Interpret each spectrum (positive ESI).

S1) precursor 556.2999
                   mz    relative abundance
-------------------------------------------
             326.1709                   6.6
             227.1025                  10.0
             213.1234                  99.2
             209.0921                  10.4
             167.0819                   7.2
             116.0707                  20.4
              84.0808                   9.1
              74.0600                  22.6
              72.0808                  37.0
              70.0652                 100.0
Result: Likely formula C25H41N5O9 ([M+H]+, ion C25H42N5O9+). Likely class: Polypeptides. Confidence 0.99. Retention time: 3.8 min.
Chance of each structure for C25H41N5O9 [M+H]+: CC(=O)NC(C(=O)NC(C(=O)NC(C(=O)N1CCCC1C(=O)N1CCCC1C(=O)O)C(C)C)C(C)O)C(C)O (in silico) (0.20); something else (0.80)
Fragment ions: m/z 326.1709 C15H24N3O5+; m/z 227.1025 C10H15N2O4+; m/z 213.1234 C10H17N2O3+; m/z 209.0921 C10H13N2O3+; m/z 167.0819 C8H11N2O2+; m/z 116.0707 C5H10NO2+; m/z 84.0808 C5H10N+; m/z 74.0600 C3H8NO+; m/z 72.0808 C4H10N+; m/z 70.0652 C4H8N+

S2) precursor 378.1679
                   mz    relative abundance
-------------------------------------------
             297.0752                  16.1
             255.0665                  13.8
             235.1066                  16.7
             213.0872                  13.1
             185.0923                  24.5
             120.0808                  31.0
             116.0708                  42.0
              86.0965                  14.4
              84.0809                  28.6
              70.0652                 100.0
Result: Likely formula C18H23N3O6 ([M+H]+, ion C18H24N3O6+). Confidence 0.95. Retention time: 3.8 min.
Chance of each structure for C18H23N3O6 [M+H]+: Asp-Phe-Pro, NC(CC(=O)O)C(=O)NC(Cc1ccccc1)C(=O)N1CCCC1C(=O)O (0.19); something else (0.81)
Fragment ions: m/z 255.0665 C15H11O4+; m/z 235.1066 C12H15N2O3+; m/z 213.0872 C9H13N2O4+; m/z 185.0923 C8H13N2O3+; m/z 120.0808 C8H10N+; m/z 116.0708 C5H10NO2+; m/z 86.0965 C5H12N+; m/z 84.0809 C5H10N+; m/z 70.0652 C4H8N+

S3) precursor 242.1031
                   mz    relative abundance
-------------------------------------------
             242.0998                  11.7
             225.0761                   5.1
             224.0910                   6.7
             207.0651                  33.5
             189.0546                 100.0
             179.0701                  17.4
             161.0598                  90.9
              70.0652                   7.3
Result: Ion formula C11H16NO5+; adduct and structure open. Confidence 1.00. Retention time: 3.6 min.
Fragment ions: m/z 242.0998 precursor; m/z 225.0761 C11H13O5+ (loss of NH3); m/z 224.0910 C11H14NO4+ (loss of H2O); m/z 207.0651 C11H11O4+ (loss of H2O + NH3); m/z 189.0546 C11H9O3+ (loss of 2 H2O + NH3); m/z 179.0701 C10H11O3+ (loss of CH5NO2); m/z 161.0598 C10H9O2+ (loss of CH7NO3)

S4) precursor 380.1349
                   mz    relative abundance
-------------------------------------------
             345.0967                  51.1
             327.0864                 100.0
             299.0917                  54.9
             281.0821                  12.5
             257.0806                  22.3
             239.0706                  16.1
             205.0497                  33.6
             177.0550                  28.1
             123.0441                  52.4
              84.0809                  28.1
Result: Ion formula C18H22NO8+; adduct and structure open. Confidence 0.97. Retention time: 3.8 min.
Fragment ions: m/z 345.0967 C18H17O7+ (loss of H2O + NH3); m/z 327.0864 C18H15O6+ (loss of 2 H2O + NH3); m/z 299.0917 C17H15O5+ (loss of CH7NO3); m/z 281.0821 C17H13O4+ (loss of CH9NO4); m/z 257.0806 C15H13O4+; m/z 239.0706 C15H11O3+; m/z 205.0497 C11H9O4+; m/z 177.0550 C10H9O3+; m/z 123.0441 C7H7O2+

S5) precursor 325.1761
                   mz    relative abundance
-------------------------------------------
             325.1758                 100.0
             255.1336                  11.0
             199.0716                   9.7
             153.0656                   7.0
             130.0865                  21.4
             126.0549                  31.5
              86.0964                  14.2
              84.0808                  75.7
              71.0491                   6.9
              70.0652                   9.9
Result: Best ion formula, uncertain: C16H25N2O5+. Likely class: Carboxylic acids and derivatives. Confidence 0.87. Retention time: 3.6 min.
Fragment ions: m/z 325.1758 precursor; m/z 255.1336 C12H19N2O4+ (loss of C4H6O); m/z 199.0716 C8H11N2O4+; m/z 153.0656 C7H9N2O2+; m/z 130.0865 C6H12NO2+; m/z 126.0549 C6H8NO2+; m/z 86.0964 C5H12N+; m/z 84.0808 C5H10N+; m/z 71.0491 C4H7O+; m/z 70.0652 C4H8N+

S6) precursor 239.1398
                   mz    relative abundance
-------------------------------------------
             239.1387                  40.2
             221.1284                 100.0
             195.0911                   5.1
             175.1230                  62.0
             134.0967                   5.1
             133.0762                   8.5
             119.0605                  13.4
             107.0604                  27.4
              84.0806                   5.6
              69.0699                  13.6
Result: Likely formula C12H18N2O3 ([M+H]+, ion C12H19N2O3+). Likely class: Carboxylic acids and derivatives. Confidence 0.93. Retention time: 3.6 min.
Fragment ions: m/z 239.1387 precursor; m/z 221.1284 C12H17N2O2+ (loss of H2O); m/z 175.1230 C11H15N2+ (loss of CH2O2 + H2O); m/z 134.0967 C9H12N+; m/z 133.0762 C8H9N2+; m/z 119.0605 C7H7N2+; m/z 107.0604 C6H7N2+; m/z 84.0806 C5H10N+; m/z 69.0699 C5H9+

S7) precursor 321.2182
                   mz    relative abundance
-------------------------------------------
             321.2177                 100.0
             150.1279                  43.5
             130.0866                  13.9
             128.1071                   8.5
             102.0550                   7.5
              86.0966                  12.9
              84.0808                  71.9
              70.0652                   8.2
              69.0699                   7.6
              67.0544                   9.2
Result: Level 4: C18H28N2O3 | [M+H]+. Retention time: 3.6 min.
Fragment ions: m/z 321.2177 precursor; m/z 150.1279 C10H16N+; m/z 130.0866 C6H12NO2+; m/z 128.1071 C7H14NO+; m/z 102.0550 C4H8NO2+; m/z 86.0966 C5H12N+; m/z 84.0808 C5H10N+; m/z 70.0652 C4H8N+; m/z 69.0699 C5H9+; m/z 67.0544 C5H7+

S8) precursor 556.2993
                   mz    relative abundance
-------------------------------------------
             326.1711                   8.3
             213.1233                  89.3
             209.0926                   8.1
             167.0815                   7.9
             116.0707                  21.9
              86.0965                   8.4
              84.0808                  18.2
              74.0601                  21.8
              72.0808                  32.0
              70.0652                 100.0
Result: Likely formula C25H41N5O9 ([M+H]+, ion C25H42N5O9+). Likely class: Polypeptides. Confidence 0.98. Retention time: 3.6 min.
Chance of each structure for C25H41N5O9 [M+H]+: CC(=O)NC(C(=O)NC(C(=O)NC(C(=O)N1CCCC1C(=O)N1CCCC1C(=O)O)C(C)C)C(C)O)C(C)O (in silico) (0.20); something else (0.80)
Fragment ions: m/z 326.1711 C15H24N3O5+; m/z 213.1233 C10H17N2O3+; m/z 209.0926 C10H13N2O3+; m/z 167.0815 C8H11N2O2+; m/z 116.0707 C5H10NO2+; m/z 86.0965 C5H12N+; m/z 84.0808 C5H10N+; m/z 74.0601 C3H8NO+; m/z 72.0808 C4H10N+; m/z 70.0652 C4H8N+

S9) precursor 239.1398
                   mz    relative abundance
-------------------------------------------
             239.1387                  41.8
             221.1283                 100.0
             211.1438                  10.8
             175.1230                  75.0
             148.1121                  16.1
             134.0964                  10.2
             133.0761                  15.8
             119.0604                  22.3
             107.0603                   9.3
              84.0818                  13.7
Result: Likely formula C12H18N2O3 ([M+H]+, ion C12H19N2O3+). Likely class: Carboxylic acids and derivatives. Confidence 0.76. Retention time: 3.6 min.
Fragment ions: m/z 239.1387 precursor; m/z 221.1283 C12H17N2O2+ (loss of H2O); m/z 211.1438 C11H19N2O2+ (loss of CO); m/z 175.1230 C11H15N2+ (loss of CH2O2 + H2O); m/z 148.1121 C10H14N+ (loss of C2H5NO3); m/z 134.0964 C9H12N+; m/z 133.0761 C8H9N2+; m/z 119.0604 C7H7N2+; m/z 107.0603 C6H7N2+; m/z 84.0818 C5H10N+

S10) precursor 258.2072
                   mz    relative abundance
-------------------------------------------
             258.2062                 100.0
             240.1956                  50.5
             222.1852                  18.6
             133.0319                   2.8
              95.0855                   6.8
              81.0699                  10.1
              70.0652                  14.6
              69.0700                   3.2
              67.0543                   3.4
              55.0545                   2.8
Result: Likely formula C14H27NO3 ([M+H]+, ion C14H28NO3+). Confidence 0.97. Retention time: 3.8 min.
Chance of each structure for C14H27NO3 [M+H]+: CC1NC(CCCCCCCC(=O)O)CCC1O (0.46); something else (0.54)
Fragment ions: m/z 258.2062 precursor; m/z 240.1956 C14H26NO2+ (loss of H2O); m/z 222.1852 C14H24NO+ (loss of 2 H2O); m/z 95.0855 C7H11+; m/z 81.0699 C6H9+; m/z 70.0652 C4H8N+; m/z 69.0700 C5H9+; m/z 67.0543 C5H7+; m/z 55.0545 C4H7+

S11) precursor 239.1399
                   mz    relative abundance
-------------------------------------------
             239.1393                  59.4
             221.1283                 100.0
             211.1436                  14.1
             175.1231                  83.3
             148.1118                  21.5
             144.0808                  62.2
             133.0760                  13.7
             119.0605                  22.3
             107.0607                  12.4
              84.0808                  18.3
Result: Likely formula C12H18N2O3 ([M+H]+, ion C12H19N2O3+). Confidence 0.74. Retention time: 3.8 min.
Fragment ions: m/z 239.1393 precursor; m/z 221.1283 C12H17N2O2+ (loss of H2O); m/z 211.1436 C11H19N2O2+ (loss of CO); m/z 175.1231 C11H15N2+ (loss of CH2O2 + H2O); m/z 148.1118 C10H14N+ (loss of C2H5NO3); m/z 144.0808 C10H10N+ (loss of C2H9NO3); m/z 133.0760 C8H9N2+; m/z 119.0605 C7H7N2+; m/z 107.0607 C6H7N2+; m/z 84.0808 C5H10N+

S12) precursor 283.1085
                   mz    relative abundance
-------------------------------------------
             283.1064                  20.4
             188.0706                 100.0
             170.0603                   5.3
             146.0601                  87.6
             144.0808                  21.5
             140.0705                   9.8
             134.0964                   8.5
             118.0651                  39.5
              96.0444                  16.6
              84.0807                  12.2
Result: Ion formula C16H15N2O3+; adduct and structure open. Confidence 0.94. Retention time: 3.6 min.
Chance of each structure for C16H15N2O3 [M]+: O=C(O)C(Cc1c[nH]c2ccccc12)[n+]1cccc(O)c1 (in silico) (0.23); something else (0.77)
Fragment ions: m/z 283.1064 precursor; m/z 188.0706 C11H10NO2+ (loss of C5H5NO); m/z 170.0603 C11H8NO+; m/z 146.0601 C9H8NO+; m/z 144.0808 C10H10N+; m/z 140.0705 C7H10NO2+; m/z 118.0651 C8H8N+; m/z 96.0444 C5H6NO+

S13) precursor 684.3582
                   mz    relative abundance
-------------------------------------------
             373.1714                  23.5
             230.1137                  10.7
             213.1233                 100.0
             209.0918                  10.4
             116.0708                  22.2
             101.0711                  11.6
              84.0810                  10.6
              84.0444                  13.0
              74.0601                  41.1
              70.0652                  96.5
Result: Likely formula C30H49N7O11 ([M+H]+, ion C30H50N7O11+). Confidence 0.92. Retention time: 3.8 min.
Chance of each structure for C30H49N7O11 [M+H]+: CC(=O)NC(C(=O)NC(C(=O)NC(CCC(N)=O)C(=O)NC(C(=O)N1CCCC1C(=O)N1CCCC1C(=O)O)C(C)C)C(C)O)C(C)O (in silico) (0.20); something else (0.80)
Fragment ions: m/z 213.1233 C10H17N2O3+; m/z 209.0918 C10H13N2O3+; m/z 116.0708 C5H10NO2+; m/z 101.0711 C4H9N2O+; m/z 84.0810 C5H10N+; m/z 84.0444 C4H6NO+; m/z 74.0601 C3H8NO+; m/z 70.0652 C4H8N+

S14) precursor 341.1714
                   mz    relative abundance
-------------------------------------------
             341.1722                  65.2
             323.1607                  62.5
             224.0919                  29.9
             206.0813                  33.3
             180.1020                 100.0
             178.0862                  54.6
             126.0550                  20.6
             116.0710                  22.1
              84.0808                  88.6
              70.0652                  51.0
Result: Likely formula C16H24N2O6 ([M+H]+, ion C16H25N2O6+). Confidence 0.77. Retention time: 3.8 min.
Fragment ions: m/z 341.1722 precursor; m/z 323.1607 C16H23N2O5+ (loss of H2O); m/z 224.0919 C11H14NO4+; m/z 206.0813 C11H12NO3+; m/z 180.1020 C10H14NO2+; m/z 178.0862 C10H12NO2+; m/z 126.0550 C6H8NO2+; m/z 116.0710 C5H10NO2+; m/z 84.0808 C5H10N+; m/z 70.0652 C4H8N+

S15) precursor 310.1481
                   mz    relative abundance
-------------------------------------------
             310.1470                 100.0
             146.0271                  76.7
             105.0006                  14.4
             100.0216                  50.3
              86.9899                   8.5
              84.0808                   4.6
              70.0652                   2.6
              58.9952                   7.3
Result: Formula only (level 4): ion C16H24NO3S+; adduct uncertain. Retention time: 3.6 min.
Fragment ions: m/z 310.1470 precursor; m/z 146.0271 C5H8NO2S+; m/z 105.0006 C3H5O2S+; m/z 100.0216 C4H6NS+; m/z 86.9899 C3H3OS+; m/z 84.0808 C5H10N+; m/z 58.9952 C2H3S+

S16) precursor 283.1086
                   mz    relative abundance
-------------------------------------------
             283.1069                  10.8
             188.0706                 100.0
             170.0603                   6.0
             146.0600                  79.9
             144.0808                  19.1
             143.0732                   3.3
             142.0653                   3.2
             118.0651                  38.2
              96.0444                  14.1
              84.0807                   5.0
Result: Ion formula C16H15N2O3+; adduct and structure open. Confidence 0.94. Retention time: 3.6 min.
Chance of each structure for C16H15N2O3 [M]+: O=C(O)C(Cc1c[nH]c2ccccc12)[n+]1cccc(O)c1 (in silico) (0.23); something else (0.77)
Fragment ions: m/z 283.1069 precursor; m/z 188.0706 C11H10NO2+ (loss of C5H5NO); m/z 170.0603 C11H8NO+; m/z 146.0600 C9H8NO+; m/z 144.0808 C10H10N+; m/z 118.0651 C8H8N+; m/z 96.0444 C5H6NO+

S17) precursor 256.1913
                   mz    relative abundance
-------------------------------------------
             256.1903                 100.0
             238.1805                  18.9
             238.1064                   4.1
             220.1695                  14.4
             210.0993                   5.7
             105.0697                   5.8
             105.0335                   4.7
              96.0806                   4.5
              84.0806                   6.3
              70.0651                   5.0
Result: Best ion formula, uncertain: C14H26NO3+. Confidence 0.83. Retention time: 3.6 min.
Fragment ions: m/z 256.1903 precursor; m/z 238.1805 C14H24NO2+ (loss of H2O); m/z 220.1695 C14H22NO+ (loss of 2 H2O); m/z 105.0697 C8H9+; m/z 105.0335 C7H5O+; m/z 96.0806 C6H10N+; m/z 84.0806 C5H10N+; m/z 70.0651 C4H8N+

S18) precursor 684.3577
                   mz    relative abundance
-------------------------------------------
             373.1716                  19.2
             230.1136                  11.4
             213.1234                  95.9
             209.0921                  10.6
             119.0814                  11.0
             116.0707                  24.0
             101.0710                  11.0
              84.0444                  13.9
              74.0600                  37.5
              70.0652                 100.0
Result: Likely formula C30H49N7O11 ([M+H]+, ion C30H50N7O11+). Confidence 0.92. Retention time: 3.6 min.
Chance of each structure for C30H49N7O11 [M+H]+: CC(=O)NC(C(=O)NC(C(=O)NC(CCC(N)=O)C(=O)NC(C(=O)N1CCCC1C(=O)N1CCCC1C(=O)O)C(C)C)C(C)O)C(C)O (in silico) (0.20); something else (0.80)
Fragment ions: m/z 213.1234 C10H17N2O3+; m/z 209.0921 C10H13N2O3+; m/z 119.0814 C4H11N2O2+; m/z 116.0707 C5H10NO2+; m/z 101.0710 C4H9N2O+; m/z 84.0444 C4H6NO+; m/z 74.0600 C3H8NO+; m/z 70.0652 C4H8N+

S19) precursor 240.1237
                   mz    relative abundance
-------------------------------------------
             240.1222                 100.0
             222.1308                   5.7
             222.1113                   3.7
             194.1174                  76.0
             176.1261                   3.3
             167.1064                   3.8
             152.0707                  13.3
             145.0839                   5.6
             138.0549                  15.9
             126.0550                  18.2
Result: Likely formula C12H17NO4 ([M+H]+, ion C12H18NO4+). Likely class: Carboxylic acids and derivatives. Confidence 0.96. Retention time: 3.7 min.
Chance of each structure for C12H17NO4 [M+H]+: Cc1c(O)c(=O)ccn1C(CC(C)C)C(=O)O (0.14); Cc1cc(O)cc(=O)n1C(CC(C)C)C(=O)O (0.10); CCC(C)C(C(=O)O)n1ccc(=O)c(O)c1C (0.04); something else (0.72)
Fragment ions: m/z 240.1222 precursor; m/z 222.1113 C12H16NO3+ (loss of H2O); m/z 194.1174 C11H16NO2+ (loss of CH2O2); m/z 167.1064 C10H15O2+ (loss of C2H3NO2); m/z 152.0707 C8H10NO2+ (loss of C4H8O2); m/z 138.0549 C7H8NO2+; m/z 126.0550 C6H8NO2+

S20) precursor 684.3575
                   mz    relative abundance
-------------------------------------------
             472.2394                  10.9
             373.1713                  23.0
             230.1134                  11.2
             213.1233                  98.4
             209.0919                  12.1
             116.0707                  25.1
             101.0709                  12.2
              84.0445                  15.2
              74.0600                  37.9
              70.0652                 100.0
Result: Likely formula C30H49N7O11 ([M+H]+, ion C30H50N7O11+). Confidence 0.92. Retention time: 3.7 min.
Chance of each structure for C30H49N7O11 [M+H]+: CC(=O)NC(C(=O)NC(C(=O)NC(CCC(N)=O)C(=O)NC(C(=O)N1CCCC1C(=O)N1CCCC1C(=O)O)C(C)C)C(C)O)C(C)O (in silico) (0.20); something else (0.80)
Fragment ions: m/z 213.1233 C10H17N2O3+; m/z 209.0919 C10H13N2O3+; m/z 116.0707 C5H10NO2+; m/z 101.0709 C4H9N2O+; m/z 84.0445 C4H6NO+; m/z 74.0600 C3H8NO+; m/z 70.0652 C4H8N+

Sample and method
Species: Mus musculus
MS platform: Q Exactive
Sample: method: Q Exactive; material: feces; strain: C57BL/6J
Title: Hyperglycemic Gut Antibiotic Resilience
Keywords: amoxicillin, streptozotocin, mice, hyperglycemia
